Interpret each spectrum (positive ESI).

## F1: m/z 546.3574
- intense, > 40 %: 184.075, 546.356 [C28H53NO7P+ (precursor)]
- moderate, 10–40 %: 544.341
- faint, ≤ 10 %: 86.097, 104.107 [C5H14NO+], 106.050, 125.000 [C2H6O4P+], 185.077, 208.000, 363.297, 473.266, 484.251, 528.352
Annotation?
Lipid: LPC 20:3 (C28H52NO7P, [M+H]+). Retention time: 451 s.

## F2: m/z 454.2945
- intense, > 40 %: 313.276 [C19H37O3+], 454.294 [C21H45NO7P+ (precursor)]
- moderate, 10–40 %: 282.281 [C18H36NO+], 314.279, 436.283 [C21H43NO6P+ loss of H2O]
- faint, ≤ 10 %: 155.012, 216.065, 239.239, 315.283, 393.242 [C19H38O6P+ loss of C2H7NO], 437.285
What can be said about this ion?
lysophosphatidylethanolamine; LPE 16:0; C21H44NO7P; [M+H]+. Retention time: 452 s.

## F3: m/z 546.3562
- intense, > 40 %: 184.075, 546.357 [C28H53NO7P+ (precursor)]
- moderate, 10–40 %: 104.107 [C5H14NO+]
- faint, ≤ 10 %: 125.001 [C2H6O4P+], 185.076, 258.113, 363.287, 528.344 [C28H51NO6P+ loss of H2O], 544.335
Best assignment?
LPC 20:3, C28H52NO7P, [M+H]+; lysophosphatidylcholine by its class-specific fragments. Retention time: 455 s.

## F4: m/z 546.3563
- intense, > 40 %: 184.075, 546.356 [C28H53NO7P+ (precursor)]
- moderate, 10–40 %: 104.108 [C5H14NO+]
- faint, ≤ 10 %: 86.096, 125.001 [C2H6O4P+], 185.079, 258.113, 363.291, 528.344 [C28H51NO6P+ loss of H2O], 544.336
Best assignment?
Lipid: LPC 20:3 (C28H52NO7P, [M+H]+). Retention time: 456 s.

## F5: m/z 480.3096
- intense, > 40 %: 339.292 [C21H39O3+]
- moderate, 10–40 %: 340.296, 480.309 [C23H47NO7P+ (precursor)]
- faint, ≤ 10 %: 308.297, 341.298
Annotation?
lysophosphatidylethanolamine; LPE 18:1; C23H46NO7P; [M+H]+. Retention time: 456 s.

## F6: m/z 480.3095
- intense, > 40 %: 339.291 [C21H39O3+], 480.310 [C23H47NO7P+ (precursor)]
- moderate, 10–40 %: 340.295, 462.299 [C23H45NO6P+ loss of H2O]
- faint, ≤ 10 %: 155.012, 216.064, 308.296 [C20H38NO+], 341.296, 419.256, 463.306
Identity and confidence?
Lipid: LPE 18:1 (C23H46NO7P, [M+H]+). Double-bond position and branching are not determined. Retention time: 461 s.

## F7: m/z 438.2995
- intense, > 40 %: 438.299 [C21H45NO6P+ (precursor)]
- moderate, 10–40 %: 266.287 [C18H36N+], 284.294 [C18H38NO+]
- faint, ≤ 10 %: 142.033, 155.014, 198.055, 225.263, 235.001, 266.223, 267.291, 285.298, 310.675, 314.169, 331.213, 339.226, 346.905, 357.792, 363.994, 364.258, 365.266, 395.262, 396.259, 397.281, 416.121, 420.289 [C21H43NO5P+ loss of H2O], 421.290, 422.305, 436.288
What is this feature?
C21H45NO6P+; most likely C21H44NO6P as [M+H]+. No structure assigned. Class: Glycerophospholipids. (p = 0.92). Retention time: 463 s.

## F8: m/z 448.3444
- intense, > 40 %: 448.343 [C27H46NO4+ (precursor)]
- moderate, 10–40 %: 85.028 [C4H5O2+]
- faint, ≤ 10 %: 81.072, 84.977, 93.071 [C7H9+], 105.070 [C8H9+], 107.088, 129.071 [C10H9+], 135.118 [C10H15+], 144.104 [C7H14NO2+], 145.103 [C11H13+], 157.054, 165.094 [C10H13O2+], 173.137, 186.003, 201.173, 226.094, 246.231, 263.131 [C15H19O4+], 278.268, 306.147, 332.289, 379.189, 406.760, 409.176, 409.275, 436.244, 446.304
Annotation?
Level 3: CAR 20:4 | C27H45NO4 | [M+H]+. Retention time: 463 s.

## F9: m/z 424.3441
- intense, > 40 %: 424.344 [C25H46NO4+ (precursor)]
- moderate, 10–40 %: 85.028 [C4H5O2+]
- faint, ≤ 10 %: 83.084, 84.028, 98.987, 123.083, 128.068, 136.931, 144.102 [C7H14NO2+], 145.013, 147.124, 149.133 [C11H17+], 151.147, 155.062, 158.044, 184.077, 240.994, 268.111, 272.189 [C14H26NO4+], 277.151, 284.199, 322.310 [C21H40NO+], 353.207, 360.308, 365.269 [C22H37O4+ loss of C3H9N], 408.782, 418.768, 422.353
What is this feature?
[M+H]+ of CAR 18:2, C25H45NO4 (rule-based lipid annotation). Retention time: 463 s.

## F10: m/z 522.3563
- intense, > 40 %: 184.075, 522.357 [C26H53NO7P+ (precursor)]
- moderate, 10–40 %: 339.292 [C21H39O3+]
- faint, ≤ 10 %: 104.106, 125.000 [C2H6O4P+], 185.078, 340.291, 460.253, 504.346, 519.323, 520.330
Identity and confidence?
The ion is C26H53NO7P+. Class: Glycerophospholipids. (p = 1.00). Retention time: 464 s.

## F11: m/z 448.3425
- intense, > 40 %: 448.342 [C27H46NO4+ (precursor)]
- moderate, 10–40 %: 85.029 [C4H5O2+]
- faint, ≤ 10 %: 83.084, 95.086 [C7H11+], 110.106, 119.082, 121.102 [C9H13+], 123.084, 123.121, 135.116 [C10H15+], 136.930, 144.103 [C7H14NO2+], 145.098, 154.939, 157.051 [C7H9O4+], 162.118, 191.147, 258.186 [C17H24NO+], 278.173, 305.244, 310.136, 327.686, 339.227, 340.234, 389.270 [C24H37O4+ loss of C3H9N], 433.205, 444.134, 446.337
Annotation?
[M+H]+ of CAR 20:4, C27H45NO4 (rule-based lipid annotation). Retention time: 464 s.

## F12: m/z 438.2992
- intense, > 40 %: 266.286 [C18H36N+], 438.299 [C21H45NO6P+ (precursor)]
- moderate, 10–40 %: 284.296 [C18H38NO+]
- faint, ≤ 10 %: 142.029, 155.011 [C3H8O5P+], 198.055, 267.289, 285.300, 364.264, 395.257, 420.288 [C21H43NO5P+ loss of H2O]
Annotation?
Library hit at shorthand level: LPE O-16:1 | C21H44NO6P | [M+H]+. Class: ether lysophosphatidylethanolamine. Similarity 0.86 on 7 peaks. Retention time: 465 s.

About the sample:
Sample origin: Mus musculus
MS platform: maXis
Sample metadata: health: obese, CD8KO; genotype: Cd8a knockout; treatment: high-fat diet; extract: ethanol-water (9:1); strain: C57Bl/6; material: feces; antibiotics: none; time: 6 months; method: reverse phase C18, ESI positive, maXis Impact HD
Study: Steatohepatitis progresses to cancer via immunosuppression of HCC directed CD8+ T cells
